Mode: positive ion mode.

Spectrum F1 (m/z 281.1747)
strong (>30%): 209.1170 [C12H17O3+ loss of C4H8O] 263.1638 [C16H23O3+ loss of H2O] 281.1743 [C16H25O4+ (precursor)]
medium (5-30%): 139.0388 [C7H7O3+] 155.1064 [C9H15O2+] 197.1170 [C11H17O3+ loss of C5H8O] 235.1689 [C15H23O2+ loss of CH2O2]
weak (<5%): 137.0960 153.0544 163.1116 207.1742
Ion C16H25O4+, likely [M+H]+ of C16H24O4; structure open. Likely class: Pyrans. Elutes at 358 s.
Possible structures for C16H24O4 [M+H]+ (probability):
  CCCCCc1cc(O)c(CCCCCC=O)c(=O)o1 (in silico) (0.11)
  CCCCCc1oc(=O)c(CC2OC2(C)C)c(O)c1C (in silico) (0.04)
  something else (0.85)

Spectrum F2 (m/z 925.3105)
strong (>30%): 925.3091 [C44H54NaO20+ (precursor)]
medium (5-30%): 217.1045 [C8H18NaO5+] 365.1204 [C16H22NaO8+] 453.1727 [C20H30NaO10+] 601.1887 [C28H34NaO13+]
weak (<5%): 89.0604 [C4H9O2+] 129.0523 [C4H10NaO3+] 149.0232 [C8H5O3+] 193.0498 [C10H9O4+] 199.0950 [C8H16NaO4+] 277.0685 [C12H14NaO6+] 347.1096 [C16H20NaO7+] 435.1615 [C29H23O4+] 513.1399 583.1794 [C28H32NaO12+] 671.2304 [C32H40NaO14+] 689.2383 [C41H37O10+] 749.2028 837.2516
Ion C44H54NaO20+, likely [M+Na]+ of C44H54O20; structure open. Likely class: Benzene and substituted derivatives. Elutes at 359 s.
Possible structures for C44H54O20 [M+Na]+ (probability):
  O=C(OCCOCCO)c1ccccc1C(=O)OCCOCCOC(=O)c1ccccc1C(=O)OCCOCCOC(=O)c1ccccc1C(=O)OCCOCCOCCOCCO (in silico) (0.22)
  something else (0.78)

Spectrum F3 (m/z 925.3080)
strong (>30%): 925.3092 [C44H54NaO20+ (precursor)]
medium (5-30%): 217.1045 [C8H18NaO5+] 365.1205 [C16H22NaO8+] 453.1727 [C20H30NaO10+]
weak (<5%): 89.0604 [C4H9O2+] 129.0523 [C4H10NaO3+] 149.0235 [C8H5O3+] 193.0494 [C10H9O4+] 199.0941 [C8H16NaO4+] 277.0685 [C12H14NaO6+] 347.1101 [C16H20NaO7+] 435.1621 [C20H28NaO9+] 453.1105 513.1382 [C24H26NaO11+] 583.1777 [C28H32NaO12+] 601.1887 [C28H34NaO13+] 671.2316 [C32H40NaO14+] 689.2411 749.2068 837.2539
Ion C44H54NaO20+, likely [M+Na]+ of C44H54O20; structure open. Elutes at 361 s.
Possible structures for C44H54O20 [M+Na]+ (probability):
  O=C(OCCOCCO)c1ccccc1C(=O)OCCOCCOC(=O)c1ccccc1C(=O)OCCOCCOC(=O)c1ccccc1C(=O)OCCOCCOCCOCCO (in silico) (0.22)
  something else (0.78)

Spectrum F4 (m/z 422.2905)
strong (>30%): 87.0445 [C4H7O2+] 190.1072 [C8H16NO4+]
medium (5-30%): 121.0649 [C8H9O+] 130.0863 [C6H12NO2+] 135.0804 [C9H11O+] 149.0960 [C10H13O+] 233.1898 [C16H25O+] 422.2901 [C24H40NO5+ (precursor)]
weak (<5%): 163.1115 [C11H15O+] 177.1273
Tentative composition C24H40NO5+. Elutes at 363 s.

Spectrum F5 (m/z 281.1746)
strong (>30%): 209.1170 [C12H17O3+ loss of C4H8O] 225.1483 [C13H21O3+ loss of C3H4O] 263.1638 [C16H23O3+ loss of H2O] 281.1743 [C16H25O4+ (precursor)]
medium (5-30%): 139.0388 [C7H7O3+] 139.0752 [C8H11O2+] 155.0700 [C8H11O3+] 233.1170 [C14H17O3+ loss of C2H8O] 235.1689 [C15H23O2+ loss of CH2O2]
weak (<5%): 109.0649 111.0806 113.0599 [C6H9O2+] 123.0805 151.0753 153.0543 155.1062 [C9H15O2+] 169.0856 169.1009 189.1271 197.1170 [C11H17O3+ loss of C5H8O] 207.1376 [C13H19O2+ loss of C3H6O2] 207.1742
Ion C16H25O4+, likely [M+H]+ of C16H24O4; structure open. Elutes at 365 s.

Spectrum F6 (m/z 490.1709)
strong (>30%): 89.0602 [C4H9O2+] 149.0232 [C8H5O3+] 193.0494 [C10H9O4+] 473.1439 [C24H25O10+ loss of NH3]
medium (5-30%): 133.0859 [C6H13O3+] 237.0754 [C12H13O5+] 281.1016 [C14H17O6+]
weak (<5%): 177.1118 325.1277
Ion C24H28NO10+, likely [M+NH4]+ of C24H24O10; structure open. Elutes at 372 s.
Possible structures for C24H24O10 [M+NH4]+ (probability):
  O=C1OCCOCCOC(=O)c2ccccc2C(=O)OCCOCCOC(=O)c2ccccc21 (0.30)
  O=C1OCCOCCOC(=O)c2ccc(cc2)C(=O)OCCOCCOC(=O)c2ccc1cc2 (0.24)
  something else (0.46)

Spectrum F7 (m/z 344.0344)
strong (>30%): 98.9844 174.9919
medium (5-30%): 250.9997 [C6H14Cl2O4P+ loss of C3H8ClN]
weak (<5%): 327.0075
Ion C9H22Cl3NO4P+, likely [M+NH4]+ of C9H18Cl3O4P; structure open. Elutes at 375 s.
Possible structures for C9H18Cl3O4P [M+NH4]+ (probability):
  Tris(1-chloro-2-propyl)phosphate, CC(CCl)OP(=O)(OC(C)CCl)OC(C)CCl (0.30)
  Tris(3-chloropropyl) phosphate, O=P(OCCCCl)(OCCCCl)OCCCCl (0.07)
  Tris(2-chloropropyl) phosphate, CC(Cl)COP(=O)(OCC(C)Cl)OCC(C)Cl (0.05)
  bis(1-chloropropan-2-yl) 2-chloropropyl phosphate, CC(Cl)COP(=O)(OC(C)CCl)OC(C)CCl (0.04)
  something else (0.54)

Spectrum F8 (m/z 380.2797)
strong (>30%): 148.0967 [C6H14NO3+] 149.0959 [C10H13O+] 233.1898 [C16H25O+]
medium (5-30%): 87.0445 [C4H7O2+] 88.0761 [C4H10NO+] 121.0649 [C8H9O+] 135.0804 [C9H11O+] 163.1115 [C11H15O+] 177.1271 [C12H17O+] 380.2793 [C22H38NO4+ (precursor)]
Tentative composition C22H38NO4+. Elutes at 385 s.

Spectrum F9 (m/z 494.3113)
strong (>30%): 161.0959 [C11H13O+] 175.1115 [C12H15O+] 434.2896 [C25H40NO5+ loss of C2H4O2]
medium (5-30%): 87.0445 [C4H7O2+] 105.0701 [C8H9+] 147.0802 [C10H11O+] 189.1271 [C13H17O+] 203.1427 [C14H19O+] 245.1896 [C17H25O+]
weak (<5%): 91.0546 119.0856 [C9H11+] 133.0647 133.1011 147.1166 151.0751 157.1009 161.1320 171.1165 188.0916 227.1791 374.2682
Ion formula C27H44NO7+; adduct and structure open. Elutes at 402 s.

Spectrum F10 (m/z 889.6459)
strong (>30%): 99.0808 [C6H11O+] 115.0756 [C6H11O2+] 117.0912 [C6H13O2+] 175.1328 [C9H19O3+]
medium (5-30%): 81.0704 [C6H9+] 83.0861 [C6H11+] 85.0653 [C5H9O+] 87.0445 [C4H7O2+] 97.0652 [C6H9O+] 101.0965 [C6H13O+] 127.1119 [C8H15O+] 141.1273 [C9H17O+] 143.1068 [C8H15O2+] 155.1064 [C9H15O2+] 157.1222 [C9H17O2+] 215.1640 [C12H23O3+] 233.1743 [C12H25O4+]
weak (<5%): 113.0601 [C6H9O2+] 149.0235 159.1382 273.2057 291.2167
Ion formula C45H93O16+; adduct and structure open. Elutes at 406 s.

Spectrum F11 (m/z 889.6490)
strong (>30%): 99.0808 [C6H11O+] 115.0756 [C6H11O2+] 117.0912 [C6H13O2+] 175.1328 [C9H19O3+]
medium (5-30%): 81.0704 [C6H9+] 83.0861 [C6H11+] 85.0653 [C5H9O+] 87.0446 [C4H7O2+] 97.0652 [C6H9O+] 101.0964 [C6H13O+] 113.0602 [C6H9O2+] 127.1118 [C8H15O+] 141.1274 [C9H17O+] 143.1063 [C8H15O2+] 155.1066 [C9H15O2+] 157.1222 [C9H17O2+] 215.1641 [C12H23O3+] 233.1748 [C12H25O4+]
weak (<5%): 101.0601 [C5H9O2+] 131.1069 135.0806 159.1377 [C9H19O2+]
Ion formula C45H93O16+; adduct and structure open. Likely class: Organooxygen compounds. Elutes at 406 s.

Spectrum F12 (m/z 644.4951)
strong (>30%): 89.0602 [C4H9O2+] 133.0859 [C6H13O3+]
medium (5-30%): 85.1017 [C6H13+] 87.0445 [C4H7O2+] 117.0912 [C6H13O2+] 177.1120 [C8H17O4+] 257.2471 [C16H33O2+] 627.4675 [C32H67O11+ loss of NH3]
weak (<5%): 83.0861 [C6H11+] 97.1016 [C7H13+] 99.1171 [C7H15+] 111.1171 [C8H15+] 131.0703 [C6H11O3+] 148.0967 169.1950 [C12H25+] 221.1379 [C10H21O5+] 301.2735 [C18H37O3+] 459.2777 644.4955 [C32H70NO11+ (precursor)]
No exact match. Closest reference: Polidocanol, CCCCCCCCCCCCOCCOCCOCCOCCOCCOCCOCCOCCOCCO ([M+NH4]+ 600.4681), shifted by +44.0262 (+C2H4O). Formula C32H66O11, [M+NH4]+. The formula is firmer than the structure. Elutes at 415 s.

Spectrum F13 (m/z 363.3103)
strong (>30%): 89.0602 133.0859
medium (5-30%): 85.1017 [C6H13+] 151.0965 [C6H15O4+] 177.1120 195.1226 [C8H19O5+] 363.3102 [C20H43O5+ (precursor)]
weak (<5%): 97.1016 107.0706 [C4H11O3+]
Ion formula C20H43O5+; adduct and structure open. Likely class: Organooxygen compounds. Elutes at 419 s.

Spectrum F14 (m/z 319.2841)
strong (>30%): 89.0602
medium (5-30%): 85.1017 [C6H13+] 133.0860 151.0964 [C6H15O4+]
weak (<5%): 107.0706 [C4H11O3+]
C18H38O4, seen as [M+H]+. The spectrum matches Triethylene Glycol Monododecyl Ether, CCCCCCCCCCCCOCCOCCOCCO (MSI level 2). The spectrum does not place double bonds or branches. Elutes at 419 s.

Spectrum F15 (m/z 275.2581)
strong (>30%): 89.0602 107.0706 [C4H11O3+]
medium (5-30%): 85.1017 [C6H13+]
weak (<5%): 99.1171 197.1154
Ion formula C16H35O3+; adduct and structure open. Likely class: Organooxygen compounds. Elutes at 425 s.

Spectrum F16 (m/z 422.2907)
strong (>30%): 87.0445 [C4H7O2+] 149.0960 [C10H13O+] 190.1072 [C8H16NO4+] 233.1898 [C16H25O+]
medium (5-30%): 121.0649 [C8H9O+] 127.1117 [C8H15O+] 130.0862 [C6H12NO2+] 135.0804 [C9H11O+] 163.1116 [C11H15O+] 177.1272 [C12H17O+] 422.2898 [C24H40NO5+ (precursor)]
weak (<5%): 89.0602 109.0650 133.0648 255.2316
Tentative composition C24H40NO5+. Elutes at 430 s.

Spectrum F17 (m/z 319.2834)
strong (>30%): 89.0602
medium (5-30%): 85.1017 [C6H13+] 107.0707 [C4H11O3+] 133.0859 151.0964 [C6H15O4+]
Tentative: Triethylene Glycol Monododecyl Ether (C18H38O4, [M+H]+), CCCCCCCCCCCCOCCOCCOCCO, or a close isomer. Chain, branch and double-bond positions are not determined. Elutes at 431 s.

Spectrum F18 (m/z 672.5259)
strong (>30%): 89.0602 [C4H9O2+] 133.0859 [C6H13O3+]
medium (5-30%): 85.1017 [C6H13+] 87.0445 [C4H7O2+] 97.1016 [C7H13+] 117.0912 [C6H13O2+] 177.1120 [C8H17O4+] 285.2784 [C18H37O2+] 655.4991 [C34H71O11+ loss of NH3]
weak (<5%): 83.0861 99.1171 111.1171 131.0701 221.1382 329.3050 459.2794 672.5246 [C34H74NO11+ (precursor)]
Ion C34H74NO11+, likely [M+NH4]+ of C34H70O11; structure open. Likely class: Organooxygen compounds. Elutes at 434 s.
Possible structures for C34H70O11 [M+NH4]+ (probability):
  CCCCCCCCCCCCCCOCCOCCOCCOCCOCCOCCOCCOCCOCCOCCO (0.50)
  something else (0.50)

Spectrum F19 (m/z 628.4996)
strong (>30%): 89.0602 [C4H9O2+] 133.0859 [C6H13O3+]
medium (5-30%): 85.1017 [C6H13+] 87.0446 [C4H7O2+] 97.1016 [C7H13+] 117.0912 [C6H13O2+] 177.1120 [C8H17O4+] 285.2786 [C18H37O2+] 611.4731 [C32H67O10+ loss of NH3]
weak (<5%): 83.0861 [C6H11+] 99.1172 [C7H15+] 111.1171 [C8H15+] 221.1382 [C10H21O5+] 329.3046 [C20H41O3+] 415.2534 [C18H39O10+] 628.4990 [C32H70NO10+ (precursor)]
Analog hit: Polidocanol | CCCCCCCCCCCCOCCOCCOCCOCCOCCOCCOCCOCCOCCO | [M+NH4]+ | delta +28.0313 | +C2H4. Formula C32H66O10, [M+NH4]+. Likely change: C2H4 more (chain two carbons longer, or two methyls). Elutes at 435 s.

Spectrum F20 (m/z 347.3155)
strong (>30%): 89.0602 151.0964 [C6H15O4+]
medium (5-30%): 85.1017 [C6H13+] 107.0707 [C4H11O3+] 133.0859
weak (<5%): 83.0861 97.1016 98.9844
Ion formula C20H43O4+; adduct and structure open. Likely class: Organooxygen compounds. Elutes at 445 s.

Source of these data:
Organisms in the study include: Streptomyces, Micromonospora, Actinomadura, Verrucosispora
Mass spectrometer: Q Exactive
Study design: Marine actinomycete strains isolated from sediments were cultured under identical conditions and their ethyl acetate crude extracts profiled by untargeted LC-MS/MS. The study compares metabolite profiles across strains and genera to assess the influence of taxonomy.
Sample: medium: medium A1; strain: PTE-011; method: Q Exactive, C18, positive mode; extract: ethyl acetate; time: 7 days; material: bacterial culture crude extract
Study: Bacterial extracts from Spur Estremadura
